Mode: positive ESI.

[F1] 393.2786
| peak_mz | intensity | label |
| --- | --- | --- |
| 67.0550 | 36 | C5H7+ |
| 81.0704 | 75 | C6H9+ |
| 91.0547 | 54 | C7H7+ |
| 93.0703 | 64 | C7H9+ |
| 95.0495 | 54 | C6H7O+ |
| 95.0859 | 46 | C7H11+ |
| 105.0703 | 100 | C8H9+ |
| 107.0857 | 46 | C8H11+ |
| 109.1013 | 39 | C8H13+ |
| 119.0857 | 89 | C9H11+ |
| 121.1017 | 35 | C9H13+ |
| 131.0855 | 43 | C10H11+ |
| 133.1015 | 47 | C10H13+ |
| 143.0857 | 38 | C11H11+ |
| 145.1011 | 55 | C11H13+ |
| 155.0100 | 38 |  |
| 157.1012 | 52 | C12H13+ |
| 159.1169 | 29 | C12H15+ |
ID: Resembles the [M+H-H2O]+ spectrum of 21,21-O-dihydroophiobolin G (CC(C)=CC=CC(C)C1CCC2(C)CC3C(C)=CC(=O)C3C(CO)=CCC12, m/z 351.2682); the precursor differs by +C2H2O. Ion formula C27H37O2+. The link is tentative. Energy setting: 27.5.

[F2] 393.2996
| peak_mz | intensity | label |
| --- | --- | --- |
| 55.0550 | 24 | C4H7+ |
| 67.0549 | 32 | C5H7+ |
| 69.0705 | 26 | C5H9+ |
| 79.0547 | 14 | C6H7+ |
| 81.0704 | 37 | C6H9+ |
| 83.0863 | 14 | C6H11+ |
| 91.0547 | 20 | C7H7+ |
| 93.0703 | 23 | C7H9+ |
| 95.0859 | 25 | C7H11+ |
| 105.0701 | 15 | C8H9+ |
| 107.0496 | 15 | C7H7O+ |
| 107.0857 | 13 | C8H11+ |
| 109.1015 | 12 | C8H13+ |
| 117.0702 | 10 | C9H9+ |
| 121.1014 | 9 | C9H13+ |
| 131.0856 | 10 | C10H11+ |
| 357.2789 | 28 | C24H37O2+ (2 H2O lost) |
| 375.2890 | 100 | C24H39O3+ (H2O lost) |
ID: The ion is C24H41O4+. Energy setting: 27.5.

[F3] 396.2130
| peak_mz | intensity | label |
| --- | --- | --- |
| 56.0502 | 3 |  |
| 84.0814 | 100 | C5H10N+ |
| 86.0969 | 4 |  |
| 220.0968 | 30 | C12H14NO3+ (C7H16N2O3 lost) |
| 247.1080 | 4 |  |
| 265.1183 | 6 | C13H17N2O4+ (C6H13NO2 lost) |
| 396.2127 | 9 | C19H30N3O6+ (precursor) |
ID: Likely formula C19H29N3O6 ([M+H]+, ion C19H30N3O6+). Class: Carboxylic acids and derivatives. Energy setting: 27.5.

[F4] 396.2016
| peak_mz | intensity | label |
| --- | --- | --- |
| 69.0341 | 41 | C4H5O+ |
| 85.0290 | 100 | C4H5O2+ |
| 87.0082 | 35 | C3H3O3+ |
| 97.0288 | 79 | C5H5O2+ |
| 105.0186 | 47 | C3H5O4+ |
| 107.0860 | 29 | C8H11+ |
| 109.0289 | 31 | C6H5O2+ |
| 127.0391 | 65 | C6H7O3+ |
| 133.0648 | 48 | C9H9O+ |
| 145.0497 | 48 | C6H9O4+ |
| 179.0707 | 45 | C10H11O3+ |
| 181.0863 | 48 | C10H13O3+ |
| 213.0911 | 47 | C14H13O2+ (C6H17NO5 lost) |
| 297.1476 | 53 |  |
| 315.1588 | 39 | C19H23O4+ (CH7NO3 lost) |
| 343.1532 | 44 |  |
| 361.1628 | 43 |  |
| 379.1745 | 37 | C20H27O7+ (NH3 lost) |
ID: Likely formula C20H26O7 ([M+NH4]+, ion C20H30NO7+). Energy setting: 27.5.

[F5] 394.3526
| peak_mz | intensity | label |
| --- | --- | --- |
| 57.0707 | 100 | C4H9+ |
| 69.0706 | 5 | C5H9+ |
| 71.0862 | 80 | C5H11+ |
| 85.1017 | 35 | C6H13+ |
| 89.0602 | 77 |  |
| 93.8829 | 5 |  |
| 97.1020 | 4 |  |
| 107.0707 | 4 | C4H11O3+ |
| 116.0702 | 5 |  |
| 130.0863 | 25 |  |
| 133.0859 | 39 |  |
| 177.1122 | 8 |  |
| 195.1226 | 55 | C8H19O5+ (C13H29N lost) |
| 244.2133 | 5 |  |
| 340.0504 | 5 |  |
| 377.3254 | 50 | C21H45O5+ (NH3 lost) |
ID: The ion is C21H48NO5+. Class: Organooxygen compounds. Energy setting: 27.5.

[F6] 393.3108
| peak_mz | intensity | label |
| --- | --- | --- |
| 55.0550 | 16 | C4H7+ |
| 67.0549 | 22 | C5H7+ |
| 69.0705 | 23 | C5H9+ |
| 81.0704 | 35 | C6H9+ |
| 82.0655 | 7 | C5H8N+ |
| 83.0861 | 11 | C6H11+ |
| 93.0704 | 9 | C7H9+ |
| 95.0859 | 28 | C7H11+ |
| 105.0703 | 6 | C8H9+ |
| 109.1013 | 12 | C8H13+ |
| 119.0859 | 6 | C9H11+ |
| 121.1013 | 7 | C9H13+ |
| 147.1167 | 5 | C11H15+ |
| 231.2109 | 5 | C17H27+ (C6H14N2O3 lost) |
| 249.2216 | 7 | C17H29O+ (C6H12N2O2 lost) |
| 266.2476 | 67 | C17H32NO+ (C6H9NO2 lost) |
| 375.2998 | 38 | C23H39N2O2+ (H2O lost) |
| 393.3108 | 100 | C23H41N2O3+ (precursor) |
ID: The ion is C23H41N2O3+. Energy setting: 27.5.

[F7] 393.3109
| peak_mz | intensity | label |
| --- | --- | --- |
| 55.0550 | 16 | C4H7+ |
| 67.0549 | 32 | C5H7+ |
| 69.0705 | 20 | C5H9+ |
| 81.0705 | 33 | C6H9+ |
| 83.0859 | 12 | C6H11+ |
| 93.0704 | 11 | C7H9+ |
| 95.0860 | 29 | C7H11+ |
| 107.0860 | 6 | C8H11+ |
| 109.0651 | 8 | C7H9O+ |
| 109.1015 | 14 | C8H13+ |
| 119.0856 | 7 | C9H11+ |
| 121.1016 | 8 | C9H13+ |
| 147.1169 | 7 | C11H15+ |
| 149.1327 | 8 | C11H17+ |
| 231.2112 | 7 | C17H27+ (C6H14N2O3 lost) |
| 266.2475 | 64 | C17H32NO+ (C6H9NO2 lost) |
| 375.2995 | 39 |  |
| 393.3110 | 100 | C23H41N2O3+ (precursor) |
ID: The ion is C23H41N2O3+. Energy setting: 27.5.

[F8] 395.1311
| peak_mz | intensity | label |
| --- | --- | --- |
| 233.0782 | 100 | C11H14NaO4+ (C6H10O5 lost) |
| 395.1297 | 29 | C17H24NaO9+ (precursor) |
ID: The ion is C17H24NaO9+. Energy setting: 27.5.

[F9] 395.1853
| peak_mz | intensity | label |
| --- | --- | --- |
| 57.0707 | 23 | C4H9+ |
| 85.0653 | 9 | C5H9O+ |
| 91.0546 | 33 | C7H7+ |
| 93.0704 | 31 | C7H9+ |
| 95.0495 | 10 | C6H7O+ |
| 105.0701 | 11 | C8H9+ |
| 117.0702 | 13 | C9H9+ |
| 131.0851 | 19 | C10H11+ |
| 137.0598 | 32 | C8H9O2+ |
| 145.0652 | 21 | C10H9O+ |
| 145.1015 | 9 | C11H13+ |
| 159.0814 | 9 | C11H11O+ |
| 173.0961 | 100 | C12H13O+ |
| 187.1118 | 12 | C13H15O+ |
| 188.1200 | 9 |  |
| 215.1429 | 10 | C15H19O+ (C9H8O4 lost) |
| 216.1510 | 55 | C15H20O+• |
| 395.1846 | 14 | C24H27O5+ (precursor) |
ID: Best ion formula, uncertain: C24H27O5+. Energy setting: 27.5.

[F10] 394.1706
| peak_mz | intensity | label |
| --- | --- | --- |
| 91.0547 | 6 | C7H7+ |
| 93.0703 | 8 | C7H9+ |
| 103.0545 | 4 | C8H7+ |
| 121.0650 | 100 | C8H9O+ |
| 166.1226 | 82 | C10H16NO+ |
ID: Precursor ion composition C16H28NO10+; no structure assigned. Energy setting: 27.5.

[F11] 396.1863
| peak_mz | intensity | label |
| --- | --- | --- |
| 81.0703 | 24 | C6H9+ |
| 85.0289 | 15 | C4H5O2+ |
| 90.0553 | 86 | C3H8NO2+ |
| 93.0705 | 33 | C7H9+ |
| 107.0858 | 23 | C8H11+ |
| 109.0649 | 18 | C7H9O+ |
| 116.0344 | 14 | C4H6NO3+ |
| 125.0962 | 15 | C8H13O+ |
| 135.0805 | 30 | C9H11O+ |
| 138.0913 | 20 | C8H12NO+ |
| 153.0910 | 67 | C9H13O2+ |
| 171.1010 | 31 | C9H15O3+ |
| 181.0865 | 15 | C10H13O3+ |
| 198.1127 | 23 | C10H16NO3+ (C6H14O7 lost) |
| 199.0965 | 41 | C10H15O4+ (C6H15NO6 lost) |
| 216.1228 | 19 | C10H18NO4+ (C6H12O6 lost) |
| 217.1066 | 52 | C10H17O5+ (C6H13NO5 lost) |
| 234.1334 | 100 | C10H20NO5+ (C6H10O5 lost) |
ID: The ion is C16H30NO10+. Class: Fatty Acyls. Energy setting: 27.5.

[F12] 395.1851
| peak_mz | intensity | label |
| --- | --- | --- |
| 57.0707 | 100 | C4H9+ |
| 81.0704 | 14 | C6H9+ |
| 85.0653 | 15 | C5H9O+ |
| 91.0547 | 37 | C7H7+ |
| 95.0496 | 21 | C6H7O+ |
| 111.8594 | 14 |  |
| 137.0597 | 93 | C8H9O2+ |
| 137.0962 | 18 | C9H13O+ |
| 151.0376 | 17 |  |
| 175.1124 | 21 | C12H15O+ |
| 187.0751 | 18 | C12H11O2+ |
| 187.1125 | 18 | C13H15O+ |
| 211.0758 | 25 | C14H11O2+ (C10H16O3 lost) |
| 251.1026 | 15 |  |
| 283.1320 | 15 |  |
| 349.1803 | 61 | C23H25O3+ (CH2O2 lost) |
| 377.1764 | 71 | C24H25O4+ (H2O lost) |
| 395.1860 | 72 | C24H27O5+ (precursor) |
ID: The ion is C24H27O5+. Class: Organooxygen compounds. Energy setting: 27.5.
Structure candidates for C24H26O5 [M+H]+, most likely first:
- Pentomone, COc1cccc2c1OC1C(C2)C(=O)C2Cc3cccc(OC)c3OC2C1(C)C (37%)
- not listed (63%)

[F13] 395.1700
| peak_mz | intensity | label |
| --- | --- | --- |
| 57.0707 | 68 | C4H9+ |
| 67.0550 | 20 | C5H7+ |
| 91.0546 | 19 | C7H7+ |
| 95.0860 | 58 | C7H11+ |
| 145.0651 | 28 | C10H9O+ |
| 145.1014 | 23 | C11H13+ |
| 183.0803 | 22 | C13H11O+ |
| 185.0957 | 22 | C13H13O+ |
| 201.0914 | 20 | C13H13O2+ (C7H14O6 lost) |
| 211.0772 | 26 |  |
| 229.0856 | 29 | C14H13O3+ (C6H14O5 lost) |
| 285.1494 | 19 | C18H21O3+ (C2H6O5 lost) |
| 303.1588 | 25 | C18H23O4+ (C2H4O4 lost) |
| 331.1533 | 37 | C19H23O5+ (CH2O2 + H2O lost) |
| 349.1630 | 62 |  |
| 359.1479 | 50 |  |
| 377.1589 | 66 | C20H25O7+ (H2O lost) |
| 395.1710 | 100 | C20H27O8+ (precursor) |
ID: Likely formula C20H26O8 ([M+H]+, ion C20H27O8+). Energy setting: 27.5.
Structure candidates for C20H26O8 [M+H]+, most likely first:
- CC1COC2CC34C5CC(C(C)(C)C)C36C(OC(=O)C6O)OC4(C(=O)O5)C12O (21%)
- CC1C(O)OC2CC34C5CC(C(C)(C)C)C36C(OC(=O)C6O)OC4(C(=O)O5)C21 (16%)
- CC1COC2C(O)C34C5CC(C(C)(C)C)C36CC(=O)OC6OC4(C(=O)O5)C12O (14%)
- CC1COC2C1C13OC4OC(=O)CC45C(C(C)(C)C)C(O)C(OC1=O)C35C2O (7%)
- not listed (42%)

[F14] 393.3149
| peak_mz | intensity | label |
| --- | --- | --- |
| 57.0707 | 11 | C4H9+ |
| 69.0705 | 80 | C5H9+ |
| 71.0339 | 6 |  |
| 81.0707 | 11 | C6H9+ |
| 83.0862 | 8 | C6H11+ |
| 95.0866 | 12 | C7H11+ |
| 109.1020 | 9 | C8H13+ |
| 112.1157 | 6 |  |
| 128.1350 | 6 |  |
| 209.1330 | 6 | C16H17+ (C12H24O lost) |
| 253.1588 | 17 | C18H21O+ (C10H20 lost) |
| 268.1820 | 59 | C19H24O+• |
| 286.9165 | 7 |  |
| 322.2524 | 23 |  |
| 393.3141 | 100 | C28H41O+ (precursor) |
ID: The ion is C28H41O+. Class: Steroids and steroid derivatives. Energy setting: 27.5.
Structure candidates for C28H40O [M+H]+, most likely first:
- CC(C)C(C)C=CC(C)C1CC=C2C3=C(CCC21C)C1(C)CCC(=O)C=C1CC3 (in silico) (10%)
- not listed (90%)

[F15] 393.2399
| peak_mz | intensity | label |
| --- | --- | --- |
| 55.0550 | 5 | C4H7+ |
| 57.0343 | 5 | C3H5O+ |
| 57.0707 | 51 | C4H9+ |
| 67.0549 | 19 | C5H7+ |
| 69.0706 | 12 | C5H9+ |
| 71.0863 | 35 | C5H11+ |
| 81.0705 | 26 | C6H9+ |
| 83.0863 | 14 | C6H11+ |
| 85.1017 | 22 | C6H13+ |
| 95.0860 | 30 | C7H11+ |
| 97.1016 | 8 | C7H13+ |
| 98.9846 | 74 | H4O4P+ |
| 109.1016 | 11 | C8H13+ |
| 123.1170 | 6 | C9H15+ |
| 155.0104 | 100 | C3H8O5P+ |
| 196.0371 | 7 |  |
| 239.2376 | 8 | C16H31O+ (C3H7O5P lost) |
| 338.3521 | 4 |  |
ID: The ion is C19H38O6P+. Class: Glycerophospholipids. Energy setting: 27.5.
Structure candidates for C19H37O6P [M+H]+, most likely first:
- CPA(16:0/0:0), CCCCCCCCCCCCCCCC(=O)OCC1COP(=O)(O)O1 (30%)
- not listed (70%)

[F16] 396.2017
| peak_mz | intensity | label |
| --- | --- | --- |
| 57.0708 | 38 | C4H9+ |
| 69.0341 | 94 | C4H5O+ |
| 81.0341 | 49 | C5H5O+ |
| 81.0706 | 35 | C6H9+ |
| 85.0289 | 88 | C4H5O2+ |
| 91.0550 | 33 | C7H7+ |
| 93.0705 | 34 | C7H9+ |
| 97.0287 | 81 | C5H5O2+ |
| 105.0188 | 54 | C3H5O4+ |
| 127.0392 | 100 | C6H7O3+ |
| 133.0653 | 45 | C9H9O+ |
| 147.0803 | 40 | C10H11O+ |
| 179.0705 | 40 | C10H11O3+ |
| 213.0913 | 51 | C14H13O2+ (C6H17NO5 lost) |
| 297.1478 | 43 |  |
| 315.1588 | 47 | C19H23O4+ (CH7NO3 lost) |
| 343.1540 | 53 | C20H23O5+ (2 H2O + NH3 lost) |
| 361.1647 | 60 | C20H25O6+ (H2O + NH3 lost) |
ID: Likely formula C20H26O7 ([M+NH4]+, ion C20H30NO7+). Energy setting: 27.5.

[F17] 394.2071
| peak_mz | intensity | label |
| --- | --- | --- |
| 53.0392 | 6 | C4H5+ |
| 55.0549 | 11 | C4H7+ |
| 56.0397 | 6 |  |
| 57.0341 | 7 | C3H5O+ |
| 61.0290 | 7 | C2H5O2+ |
| 69.0342 | 49 | C4H5O+ |
| 69.0706 | 43 | C5H9+ |
| 73.0291 | 6 | C3H5O2+ |
| 81.0340 | 20 | C5H5O+ |
| 85.0289 | 100 | C4H5O2+ |
| 87.0082 | 39 | C3H3O3+ |
| 97.0287 | 32 | C5H5O2+ |
| 99.0444 | 9 | C5H7O2+ |
| 105.0187 | 65 | C3H5O4+ |
| 109.0287 | 23 | C6H5O2+ |
| 127.0390 | 59 | C6H7O3+ |
| 145.0495 | 24 | C6H9O4+ |
| 231.0506 | 17 |  |
ID: Likely formula C17H28O9 ([M+NH4]+, ion C17H32NO9+). Energy setting: 27.5.
Structure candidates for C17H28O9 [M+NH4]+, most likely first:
- C=CCCCCCCOC1OC(COC(=O)CC(=O)O)C(O)C(O)C1O (in silico) (14%)
- not listed (86%)

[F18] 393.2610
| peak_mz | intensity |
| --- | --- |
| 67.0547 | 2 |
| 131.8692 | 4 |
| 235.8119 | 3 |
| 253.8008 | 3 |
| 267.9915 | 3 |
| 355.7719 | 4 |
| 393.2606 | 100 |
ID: No annotation. Energy setting: 27.5.

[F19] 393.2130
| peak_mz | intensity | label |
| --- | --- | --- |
| 86.0970 | 30 | C5H12N+ |
| 120.0809 | 100 | C8H10N+ |
| 143.1181 | 16 | C7H15N2O+ |
| 223.1073 | 20 | C11H15N2O3+ (C8H14N2O2 lost) |
| 274.8092 | 3 |  |
ID: Likely formula C19H28N4O5 ([M+H]+, ion C19H29N4O5+). Class: Polypeptides. Energy setting: 27.5.

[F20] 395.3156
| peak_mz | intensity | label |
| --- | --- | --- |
| 55.0551 | 65 | C4H7+ |
| 57.0705 | 22 | C4H9+ |
| 67.0550 | 49 | C5H7+ |
| 69.0706 | 100 | C5H9+ |
| 81.0705 | 45 | C6H9+ |
| 83.0861 | 45 | C6H11+ |
| 91.0548 | 48 | C7H7+ |
| 95.0130 | 40 | C5H3O2+ |
| 95.0859 | 51 | C7H11+ |
| 97.1015 | 33 | C7H13+ |
| 105.0703 | 41 | C8H9+ |
| 111.0444 | 25 | C6H7O2+ |
| 119.0857 | 62 | C9H11+ |
| 123.0443 | 29 | C7H7O2+ |
| 133.1010 | 42 | C10H13+ |
| 147.1172 | 31 | C11H15+ |
| 187.0366 | 26 |  |
| 377.3043 | 25 | C24H41O3+ (H2O lost) |
ID: Likely formula C24H42O4 ([M+H]+, ion C24H43O4+). Energy setting: 27.5.

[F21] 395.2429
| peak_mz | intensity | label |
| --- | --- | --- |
| 55.0186 | 27 | C3H3O+ |
| 67.0550 | 83 | C5H7+ |
| 69.0342 | 61 | C4H5O+ |
| 71.0498 | 26 | C4H7O+ |
| 79.0548 | 80 | C6H7+ |
| 81.0342 | 67 | C5H5O+ |
| 81.0705 | 83 | C6H9+ |
| 91.0547 | 57 | C7H7+ |
| 93.0704 | 100 | C7H9+ |
| 95.0859 | 53 | C7H11+ |
| 97.0289 | 66 | C5H5O2+ |
| 99.0445 | 77 | C5H7O2+ |
| 105.0704 | 34 | C8H9+ |
| 109.0290 | 38 | C6H5O2+ |
| 109.1016 | 25 | C8H13+ |
| 119.0860 | 32 | C9H11+ |
| 121.1013 | 67 | C9H13+ |
| 127.0393 | 74 | C6H7O3+ |
ID: The ion is C22H35O6+. Energy setting: 27.5.

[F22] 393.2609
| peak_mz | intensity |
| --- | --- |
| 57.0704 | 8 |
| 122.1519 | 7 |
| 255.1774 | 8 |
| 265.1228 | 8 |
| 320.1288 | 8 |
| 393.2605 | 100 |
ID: Unknown. Energy setting: 27.5.

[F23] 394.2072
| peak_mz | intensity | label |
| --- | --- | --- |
| 61.0292 | 11 | C2H5O2+ |
| 63.0398 | 8 |  |
| 69.0341 | 50 | C4H5O+ |
| 69.0705 | 49 | C5H9+ |
| 81.0341 | 22 | C5H5O+ |
| 85.0290 | 100 | C4H5O2+ |
| 87.0082 | 34 | C3H3O3+ |
| 97.0290 | 38 | C5H5O2+ |
| 99.0447 | 12 | C5H7O2+ |
| 100.1005 | 8 |  |
| 105.0186 | 81 | C3H5O4+ |
| 109.0288 | 24 | C6H5O2+ |
| 115.0407 | 8 |  |
| 127.0393 | 75 | C6H7O3+ |
| 145.0495 | 28 | C6H9O4+ |
| 159.0293 | 18 | C6H7O5+ |
| 231.0497 | 12 |  |
ID: Likely formula C17H28O9 ([M+NH4]+, ion C17H32NO9+). Energy setting: 27.5.
Structure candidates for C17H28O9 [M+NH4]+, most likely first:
- C=CCCCCCCOC1OC(COC(=O)CC(=O)O)C(O)C(O)C1O (in silico) (14%)
- not listed (86%)

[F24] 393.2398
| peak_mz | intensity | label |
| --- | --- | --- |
| 55.0550 | 5 | C4H7+ |
| 57.0343 | 8 | C3H5O+ |
| 57.0707 | 49 | C4H9+ |
| 67.0550 | 17 | C5H7+ |
| 69.0705 | 9 | C5H9+ |
| 71.0862 | 41 | C5H11+ |
| 81.0704 | 25 | C6H9+ |
| 83.0861 | 15 | C6H11+ |
| 85.1019 | 16 | C6H13+ |
| 95.0860 | 34 | C7H11+ |
| 97.1015 | 7 | C7H13+ |
| 98.9846 | 79 | H4O4P+ |
| 109.1017 | 14 | C8H13+ |
| 123.1173 | 5 | C9H15+ |
| 140.0110 | 3 |  |
| 155.0104 | 100 | C3H8O5P+ |
| 196.0370 | 6 |  |
| 239.2370 | 9 | C16H31O+ (C3H7O5P lost) |
ID: The ion is C19H38O6P+. Class: Glycerophospholipids. Energy setting: 27.5.
Structure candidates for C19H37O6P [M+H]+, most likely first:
- CPA(16:0/0:0), CCCCCCCCCCCCCCCC(=O)OCC1COP(=O)(O)O1 (30%)
- not listed (70%)

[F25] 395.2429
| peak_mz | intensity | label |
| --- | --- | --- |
| 55.0550 | 27 | C4H7+ |
| 67.0549 | 61 | C5H7+ |
| 69.0341 | 27 | C4H5O+ |
| 79.0548 | 96 | C6H7+ |
| 81.0338 | 29 | C5H5O+ |
| 81.0705 | 59 | C6H9+ |
| 91.0548 | 36 | C7H7+ |
| 93.0704 | 100 | C7H9+ |
| 95.0861 | 36 | C7H11+ |
| 97.0289 | 69 | C5H5O2+ |
| 99.0445 | 41 | C5H7O2+ |
| 105.0702 | 27 | C8H9+ |
| 107.0859 | 27 | C8H11+ |
| 119.0858 | 30 | C9H11+ |
| 121.1013 | 93 | C9H13+ |
| 127.0391 | 34 | C6H7O3+ |
| 133.1011 | 27 | C10H13+ |
| 145.1016 | 18 | C11H13+ |
ID: The ion is C22H35O6+. Energy setting: 27.5.

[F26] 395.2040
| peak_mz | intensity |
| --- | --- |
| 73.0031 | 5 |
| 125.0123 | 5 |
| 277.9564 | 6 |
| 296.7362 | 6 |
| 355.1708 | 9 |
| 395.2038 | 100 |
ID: Not annotated. Energy setting: 27.5.

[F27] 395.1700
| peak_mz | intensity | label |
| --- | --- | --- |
| 57.0707 | 100 | C4H9+ |
| 91.0546 | 29 | C7H7+ |
| 95.0859 | 81 | C7H11+ |
| 117.0702 | 80 | C9H9+ |
| 119.0860 | 29 | C9H11+ |
| 145.0648 | 46 | C10H9O+ |
| 155.0854 | 30 | C12H11+ |
| 173.0598 | 29 | C11H9O2+ |
| 173.0965 | 44 | C12H13O+ |
| 201.0914 | 38 | C13H13O2+ (C7H14O6 lost) |
| 229.0856 | 45 | C14H13O3+ (C6H14O5 lost) |
| 247.0963 | 37 | C14H15O4+ (C6H12O4 lost) |
| 259.1332 | 29 | C16H19O3+ (C4H8O5 lost) |
| 275.0554 | 63 |  |
| 277.1442 | 56 | C16H21O4+ (C4H6O4 lost) |
| 303.1583 | 49 |  |
| 321.1691 | 75 | C18H25O5+ (C2H2O3 lost) |
| 377.1589 | 77 | C20H25O7+ (H2O lost) |
ID: Likely formula C20H26O8 ([M+H]+, ion C20H27O8+). Energy setting: 27.5.
Structure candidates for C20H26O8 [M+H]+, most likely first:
- CC1C(O)OC2CC34C5CC(C(C)(C)C)C36C(OC(=O)C6O)OC4(C(=O)O5)C21 (14%)
- CC1COC2CC34C5CC(C(C)(C)C)C36C(OC(=O)C6O)OC4(C(=O)O5)C12O (7%)
- CC1COC2C(O)C34C5CC(C(C)(C)C)C36CC(=O)OC6OC4(C(=O)O5)C12O (5%)
- CC1C(=O)OC(CC23C4CC(C(C)(C)C)C25CC(=O)OC5OC3C(=O)O4)C1O (4%)
- not listed (70%)

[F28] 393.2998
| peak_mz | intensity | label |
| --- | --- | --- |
| 55.0550 | 8 | C4H7+ |
| 57.0707 | 10 | C4H9+ |
| 69.0706 | 18 | C5H9+ |
| 81.0705 | 9 | C6H9+ |
| 83.0133 | 15 | C4H3O2+ |
| 95.0861 | 10 | C7H11+ |
| 97.0653 | 9 | C6H9O+ |
| 107.0860 | 9 | C8H11+ |
| 109.1017 | 8 | C8H13+ |
| 111.0445 | 7 | C6H7O2+ |
| 125.0234 | 8 | C6H5O3+ |
| 141.0548 | 14 | C7H9O3+ |
| 153.0550 | 15 | C8H9O3+ |
| 223.1339 | 8 | C13H19O3+ (C11H22O lost) |
| 295.2276 | 17 | C18H31O3+ (C6H10O lost) |
| 307.2271 | 42 | C19H31O3+ (C5H10O lost) |
| 349.2733 | 100 | C22H37O3+ (C2H4O lost) |
| 393.3018 | 43 | C24H41O4+ (precursor) |
ID: The ion is C24H41O4+. Class: Pyrans. Energy setting: 27.5.

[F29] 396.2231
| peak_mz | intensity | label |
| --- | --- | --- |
| 55.0186 | 6 | C3H3O+ |
| 57.0342 | 5 | C3H5O+ |
| 61.0291 | 5 | C2H5O2+ |
| 69.0342 | 36 | C4H5O+ |
| 71.0498 | 5 | C4H7O+ |
| 73.0291 | 4 | C3H5O2+ |
| 81.0341 | 23 | C5H5O+ |
| 85.0290 | 100 | C4H5O2+ |
| 87.0082 | 32 | C3H3O3+ |
| 97.0288 | 31 | C5H5O2+ |
| 99.0445 | 10 | C5H7O2+ |
| 105.0186 | 65 | C3H5O4+ |
| 109.0287 | 28 | C6H5O2+ |
| 127.0391 | 57 | C6H7O3+ |
| 145.0497 | 28 | C6H9O4+ |
| 159.0285 | 9 | C6H7O5+ |
| 231.0500 | 19 |  |
| 249.0618 | 4 |  |
ID: Likely formula C17H30O9 ([M+NH4]+, ion C17H34NO9+). Class: Fatty Acyls. Energy setting: 27.5.
Structure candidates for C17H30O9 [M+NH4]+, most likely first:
- CCCCCCCCOC1OC(COC(=O)CC(=O)O)C(O)C(O)C1O (in silico) (17%)
- not listed (83%)

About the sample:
Source given for the study: Ginkgo biloba
Instrument: Q Exactive
Project: Reference metabolome of Ginkgo biloba, several tissues, redundant spectra removed
